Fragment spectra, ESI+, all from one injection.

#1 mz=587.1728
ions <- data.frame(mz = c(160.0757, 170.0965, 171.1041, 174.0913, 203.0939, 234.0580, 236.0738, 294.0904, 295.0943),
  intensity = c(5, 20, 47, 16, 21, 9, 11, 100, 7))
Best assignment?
Ion formula C26H31N6O6S2+; adduct and structure open. Class: Naphthalenes. Eluted at 12.4 min.
Assigned peaks: 160.0757 C10H10NO+

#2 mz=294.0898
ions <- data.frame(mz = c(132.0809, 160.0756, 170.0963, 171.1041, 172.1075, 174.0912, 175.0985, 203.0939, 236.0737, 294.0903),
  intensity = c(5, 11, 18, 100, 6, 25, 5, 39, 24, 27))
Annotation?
Ion C13H16N3O3S+, likely [M+H]+ of C13H15N3O3S; structure open. Class: Naphthalenes. Eluted at 12.4 min.
Assigned peaks: 132.0809 C9H10N+; 160.0756 C10H10NO+; 294.0903 C13H16N3O3S+ precursor
Chance of each structure for C13H15N3O3S [M+H]+: 0.13 CN(C)c1cccc2c(S(=O)(=O)NNC=O)cccc12 (in silico); 0.87 none of these

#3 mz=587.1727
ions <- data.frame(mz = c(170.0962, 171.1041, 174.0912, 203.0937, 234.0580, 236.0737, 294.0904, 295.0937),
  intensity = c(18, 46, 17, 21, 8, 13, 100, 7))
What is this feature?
Ion formula C26H31N6O6S2+; adduct and structure open. Class: Naphthalenes. Eluted at 12.4 min.

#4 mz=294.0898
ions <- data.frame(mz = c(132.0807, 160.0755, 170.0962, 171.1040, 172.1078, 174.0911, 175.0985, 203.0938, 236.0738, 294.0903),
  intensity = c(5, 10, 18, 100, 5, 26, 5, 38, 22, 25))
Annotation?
Ion C13H16N3O3S+, likely [M+H]+ of C13H15N3O3S; structure open. Class: Naphthalenes. Eluted at 12.4 min.
Assigned peaks: 132.0807 C9H10N+; 160.0755 C10H10NO+; 294.0903 C13H16N3O3S+ precursor
Chance of each structure for C13H15N3O3S [M+H]+: 0.13 CN(C)c1cccc2c(S(=O)(=O)NNC=O)cccc12 (in silico); 0.87 none of these

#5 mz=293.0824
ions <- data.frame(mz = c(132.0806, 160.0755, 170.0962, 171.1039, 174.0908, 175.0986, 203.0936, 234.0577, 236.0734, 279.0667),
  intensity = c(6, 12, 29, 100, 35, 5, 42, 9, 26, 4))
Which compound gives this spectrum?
No confident match or formula. Eluted at 12.4 min.

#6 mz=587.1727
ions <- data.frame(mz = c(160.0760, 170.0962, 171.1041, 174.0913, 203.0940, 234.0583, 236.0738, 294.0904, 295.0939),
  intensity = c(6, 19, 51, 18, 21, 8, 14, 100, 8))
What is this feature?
Ion formula C26H31N6O6S2+; adduct and structure open. Class: Naphthalenes. Eluted at 12.4 min.
Assigned peaks: 160.0760 C10H10NO+

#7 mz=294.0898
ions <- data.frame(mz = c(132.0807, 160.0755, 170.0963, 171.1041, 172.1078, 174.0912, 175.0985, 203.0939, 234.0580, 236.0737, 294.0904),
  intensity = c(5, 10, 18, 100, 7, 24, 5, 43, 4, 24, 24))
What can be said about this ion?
Ion C13H16N3O3S+, likely [M+H]+ of C13H15N3O3S; structure open. Class: Naphthalenes. Eluted at 12.5 min.
Assigned peaks: 132.0807 C9H10N+; 160.0755 C10H10NO+; 234.0580 C12H12NO2S+ loss of CH4N2O; 294.0904 C13H16N3O3S+ precursor
Chance of each structure for C13H15N3O3S [M+H]+: 0.13 CN(C)c1cccc2c(S(=O)(=O)NNC=O)cccc12 (in silico); 0.87 none of these

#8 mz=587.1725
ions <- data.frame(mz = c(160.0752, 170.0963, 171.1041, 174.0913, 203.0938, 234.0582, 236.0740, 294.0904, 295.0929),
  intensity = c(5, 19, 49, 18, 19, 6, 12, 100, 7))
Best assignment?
Ion formula C26H31N6O6S2+; adduct and structure open. Class: Naphthalenes. Eluted at 12.5 min.

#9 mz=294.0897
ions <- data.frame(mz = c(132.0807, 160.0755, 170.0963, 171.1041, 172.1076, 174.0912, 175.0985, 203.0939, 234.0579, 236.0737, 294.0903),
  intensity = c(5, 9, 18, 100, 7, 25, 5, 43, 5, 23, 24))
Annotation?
Ion C13H16N3O3S+, likely [M+H]+ of C13H15N3O3S; structure open. Class: Naphthalenes. Eluted at 12.5 min.
Assigned peaks: 132.0807 C9H10N+; 160.0755 C10H10NO+; 234.0579 C12H12NO2S+ loss of CH4N2O; 294.0903 C13H16N3O3S+ precursor
Chance of each structure for C13H15N3O3S [M+H]+: 0.13 CN(C)c1cccc2c(S(=O)(=O)NNC=O)cccc12 (in silico); 0.87 none of these

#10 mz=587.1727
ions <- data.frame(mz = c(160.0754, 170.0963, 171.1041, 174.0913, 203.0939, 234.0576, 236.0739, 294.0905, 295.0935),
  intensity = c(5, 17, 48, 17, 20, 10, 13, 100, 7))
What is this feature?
Ion formula C26H31N6O6S2+; adduct and structure open. Class: Naphthalenes. Eluted at 12.5 min.
Assigned peaks: 160.0754 C10H10NO+

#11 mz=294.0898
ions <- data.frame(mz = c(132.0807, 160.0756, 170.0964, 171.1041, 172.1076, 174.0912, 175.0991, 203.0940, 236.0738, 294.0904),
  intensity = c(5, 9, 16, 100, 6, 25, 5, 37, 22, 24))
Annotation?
Ion C13H16N3O3S+, likely [M+H]+ of C13H15N3O3S; structure open. Class: Naphthalenes. Eluted at 12.5 min.
Assigned peaks: 132.0807 C9H10N+; 160.0756 C10H10NO+; 294.0904 C13H16N3O3S+ precursor
Chance of each structure for C13H15N3O3S [M+H]+: 0.13 CN(C)c1cccc2c(S(=O)(=O)NNC=O)cccc12 (in silico); 0.87 none of these

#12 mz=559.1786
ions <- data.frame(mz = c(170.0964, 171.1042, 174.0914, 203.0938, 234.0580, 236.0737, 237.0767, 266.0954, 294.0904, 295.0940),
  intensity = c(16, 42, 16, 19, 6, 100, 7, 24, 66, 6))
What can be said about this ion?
No annotation. Eluted at 12.5 min.

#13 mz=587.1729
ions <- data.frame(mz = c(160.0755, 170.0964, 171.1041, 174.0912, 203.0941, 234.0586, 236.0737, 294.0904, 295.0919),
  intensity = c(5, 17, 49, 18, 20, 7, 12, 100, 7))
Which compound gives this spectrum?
Ion formula C26H31N6O6S2+; adduct and structure open. Class: Naphthalenes. Eluted at 12.5 min.
Assigned peaks: 160.0755 C10H10NO+; 234.0586 C12H12NO2S+

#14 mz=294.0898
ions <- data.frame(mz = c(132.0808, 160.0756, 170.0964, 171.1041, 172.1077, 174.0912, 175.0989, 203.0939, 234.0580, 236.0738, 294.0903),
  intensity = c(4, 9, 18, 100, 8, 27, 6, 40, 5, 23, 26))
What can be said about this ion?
Ion C13H16N3O3S+, likely [M+H]+ of C13H15N3O3S; structure open. Class: Naphthalenes. Eluted at 12.5 min.
Assigned peaks: 132.0808 C9H10N+; 160.0756 C10H10NO+; 234.0580 C12H12NO2S+ loss of CH4N2O; 294.0903 C13H16N3O3S+ precursor
Chance of each structure for C13H15N3O3S [M+H]+: 0.13 CN(C)c1cccc2c(S(=O)(=O)NNC=O)cccc12 (in silico); 0.87 none of these

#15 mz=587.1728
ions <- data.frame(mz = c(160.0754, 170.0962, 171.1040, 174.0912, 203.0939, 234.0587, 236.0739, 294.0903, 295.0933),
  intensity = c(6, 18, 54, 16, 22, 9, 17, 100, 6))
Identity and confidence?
Ion formula C26H31N6O6S2+; adduct and structure open. Class: Naphthalenes. Eluted at 12.5 min.
Assigned peaks: 160.0754 C10H10NO+; 234.0587 C12H12NO2S+

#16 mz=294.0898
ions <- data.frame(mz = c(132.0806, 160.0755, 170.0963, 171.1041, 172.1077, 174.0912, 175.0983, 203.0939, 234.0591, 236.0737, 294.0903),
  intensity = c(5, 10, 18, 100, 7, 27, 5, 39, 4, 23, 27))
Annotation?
Ion C13H16N3O3S+, likely [M+H]+ of C13H15N3O3S; structure open. Class: Naphthalenes. Eluted at 12.5 min.
Assigned peaks: 132.0806 C9H10N+; 160.0755 C10H10NO+; 234.0591 C12H12NO2S+ loss of CH4N2O; 294.0903 C13H16N3O3S+ precursor
Chance of each structure for C13H15N3O3S [M+H]+: 0.13 CN(C)c1cccc2c(S(=O)(=O)NNC=O)cccc12 (in silico); 0.87 none of these

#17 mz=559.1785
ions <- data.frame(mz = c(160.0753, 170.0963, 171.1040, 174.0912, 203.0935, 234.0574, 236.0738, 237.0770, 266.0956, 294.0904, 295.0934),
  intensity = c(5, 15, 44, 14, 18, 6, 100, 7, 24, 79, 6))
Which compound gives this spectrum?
Unassigned. Eluted at 12.5 min.

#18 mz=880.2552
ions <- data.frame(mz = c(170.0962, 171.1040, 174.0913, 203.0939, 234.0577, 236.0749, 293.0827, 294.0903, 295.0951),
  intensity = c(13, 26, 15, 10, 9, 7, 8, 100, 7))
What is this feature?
No annotation. Eluted at 12.5 min.

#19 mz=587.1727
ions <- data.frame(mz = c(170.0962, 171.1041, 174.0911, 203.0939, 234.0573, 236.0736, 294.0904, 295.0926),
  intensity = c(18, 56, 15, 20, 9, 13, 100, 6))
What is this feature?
Ion formula C26H31N6O6S2+; adduct and structure open. Class: Naphthalenes. Eluted at 12.5 min.

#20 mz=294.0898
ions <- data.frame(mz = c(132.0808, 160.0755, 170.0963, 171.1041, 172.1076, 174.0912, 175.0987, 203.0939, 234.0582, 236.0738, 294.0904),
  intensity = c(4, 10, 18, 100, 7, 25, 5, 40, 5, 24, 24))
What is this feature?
Ion C13H16N3O3S+, likely [M+H]+ of C13H15N3O3S; structure open. Class: Naphthalenes. Eluted at 12.5 min.
Assigned peaks: 132.0808 C9H10N+; 160.0755 C10H10NO+; 234.0582 C12H12NO2S+ loss of CH4N2O; 294.0904 C13H16N3O3S+ precursor
Chance of each structure for C13H15N3O3S [M+H]+: 0.13 CN(C)c1cccc2c(S(=O)(=O)NNC=O)cccc12 (in silico); 0.87 none of these

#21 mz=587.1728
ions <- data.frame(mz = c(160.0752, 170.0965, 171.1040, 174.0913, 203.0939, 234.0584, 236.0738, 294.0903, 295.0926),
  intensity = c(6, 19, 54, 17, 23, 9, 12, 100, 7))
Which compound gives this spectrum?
Ion formula C26H31N6O6S2+; adduct and structure open. Class: Naphthalenes. Eluted at 12.5 min.
Assigned peaks: 160.0752 C10H10NO+; 234.0584 C12H12NO2S+

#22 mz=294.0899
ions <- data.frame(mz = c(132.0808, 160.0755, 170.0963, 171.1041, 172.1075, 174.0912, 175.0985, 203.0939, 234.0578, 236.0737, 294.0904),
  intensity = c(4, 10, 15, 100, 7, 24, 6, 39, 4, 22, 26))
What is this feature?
Ion C13H16N3O3S+, likely [M+H]+ of C13H15N3O3S; structure open. Class: Naphthalenes. Eluted at 12.5 min.
Assigned peaks: 132.0808 C9H10N+; 160.0755 C10H10NO+; 234.0578 C12H12NO2S+ loss of CH4N2O; 294.0904 C13H16N3O3S+ precursor
Chance of each structure for C13H15N3O3S [M+H]+: 0.13 CN(C)c1cccc2c(S(=O)(=O)NNC=O)cccc12 (in silico); 0.87 none of these

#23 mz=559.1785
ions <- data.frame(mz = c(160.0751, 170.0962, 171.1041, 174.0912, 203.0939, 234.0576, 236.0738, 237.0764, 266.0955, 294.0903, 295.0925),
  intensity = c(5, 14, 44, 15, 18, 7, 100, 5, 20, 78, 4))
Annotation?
Unassigned. Eluted at 12.5 min.

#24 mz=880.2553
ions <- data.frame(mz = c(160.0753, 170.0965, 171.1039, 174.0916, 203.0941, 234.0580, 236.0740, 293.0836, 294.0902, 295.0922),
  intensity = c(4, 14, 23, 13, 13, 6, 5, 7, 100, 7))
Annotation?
Unassigned. Eluted at 12.5 min.

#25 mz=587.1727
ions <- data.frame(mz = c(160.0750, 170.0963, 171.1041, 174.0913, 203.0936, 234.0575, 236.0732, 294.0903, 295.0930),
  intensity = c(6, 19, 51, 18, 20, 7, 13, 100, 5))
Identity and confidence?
Ion formula C26H31N6O6S2+; adduct and structure open. Class: Naphthalenes. Eluted at 12.5 min.

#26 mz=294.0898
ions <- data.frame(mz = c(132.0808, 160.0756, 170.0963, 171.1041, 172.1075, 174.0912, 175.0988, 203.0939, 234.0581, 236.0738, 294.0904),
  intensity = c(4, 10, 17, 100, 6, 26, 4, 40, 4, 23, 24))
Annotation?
Ion C13H16N3O3S+, likely [M+H]+ of C13H15N3O3S; structure open. Class: Naphthalenes. Eluted at 12.5 min.
Assigned peaks: 132.0808 C9H10N+; 160.0756 C10H10NO+; 234.0581 C12H12NO2S+ loss of CH4N2O; 294.0904 C13H16N3O3S+ precursor
Chance of each structure for C13H15N3O3S [M+H]+: 0.13 CN(C)c1cccc2c(S(=O)(=O)NNC=O)cccc12 (in silico); 0.87 none of these

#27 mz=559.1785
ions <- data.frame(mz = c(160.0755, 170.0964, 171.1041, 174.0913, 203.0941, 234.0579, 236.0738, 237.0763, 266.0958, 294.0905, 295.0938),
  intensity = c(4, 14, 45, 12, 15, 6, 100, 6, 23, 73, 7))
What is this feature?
No annotation. Eluted at 12.5 min.

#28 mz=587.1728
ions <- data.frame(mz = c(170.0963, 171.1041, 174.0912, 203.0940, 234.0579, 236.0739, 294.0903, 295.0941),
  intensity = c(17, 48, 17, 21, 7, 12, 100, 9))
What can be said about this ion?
Ion formula C26H31N6O6S2+; adduct and structure open. Class: Naphthalenes. Eluted at 12.5 min.

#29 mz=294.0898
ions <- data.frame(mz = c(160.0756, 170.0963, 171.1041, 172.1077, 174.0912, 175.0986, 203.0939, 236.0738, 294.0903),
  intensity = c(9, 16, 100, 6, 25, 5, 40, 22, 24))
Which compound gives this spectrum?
Ion C13H16N3O3S+, likely [M+H]+ of C13H15N3O3S; structure open. Class: Naphthalenes. Eluted at 12.5 min.
Assigned peaks: 160.0756 C10H10NO+; 294.0903 C13H16N3O3S+ precursor
Chance of each structure for C13H15N3O3S [M+H]+: 0.13 CN(C)c1cccc2c(S(=O)(=O)NNC=O)cccc12 (in silico); 0.87 none of these

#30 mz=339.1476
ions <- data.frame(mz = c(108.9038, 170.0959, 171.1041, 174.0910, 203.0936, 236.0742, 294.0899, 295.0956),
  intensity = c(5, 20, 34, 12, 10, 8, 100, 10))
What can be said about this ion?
Not annotated. Eluted at 12.5 min.

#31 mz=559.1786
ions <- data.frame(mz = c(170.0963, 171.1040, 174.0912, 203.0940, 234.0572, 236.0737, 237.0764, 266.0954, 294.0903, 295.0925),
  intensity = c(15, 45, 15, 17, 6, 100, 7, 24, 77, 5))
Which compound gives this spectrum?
No annotation. Eluted at 12.5 min.

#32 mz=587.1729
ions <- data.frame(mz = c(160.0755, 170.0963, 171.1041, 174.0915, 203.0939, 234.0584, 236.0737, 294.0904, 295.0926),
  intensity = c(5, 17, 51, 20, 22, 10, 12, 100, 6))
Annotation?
Ion formula C26H31N6O6S2+; adduct and structure open. Class: Naphthalenes. Eluted at 12.6 min.
Assigned peaks: 160.0755 C10H10NO+

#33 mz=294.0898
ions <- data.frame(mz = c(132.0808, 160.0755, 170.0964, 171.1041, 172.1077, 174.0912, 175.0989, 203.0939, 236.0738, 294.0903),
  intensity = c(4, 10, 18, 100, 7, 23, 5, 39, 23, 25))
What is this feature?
Ion C13H16N3O3S+, likely [M+H]+ of C13H15N3O3S; structure open. Class: Naphthalenes. Eluted at 12.6 min.
Assigned peaks: 132.0808 C9H10N+; 160.0755 C10H10NO+; 294.0903 C13H16N3O3S+ precursor
Chance of each structure for C13H15N3O3S [M+H]+: 0.13 CN(C)c1cccc2c(S(=O)(=O)NNC=O)cccc12 (in silico); 0.87 none of these

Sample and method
Source given for the study: environmental samples
Sample: method: carbonyl derivatization; material: fracking fluid
Dataset: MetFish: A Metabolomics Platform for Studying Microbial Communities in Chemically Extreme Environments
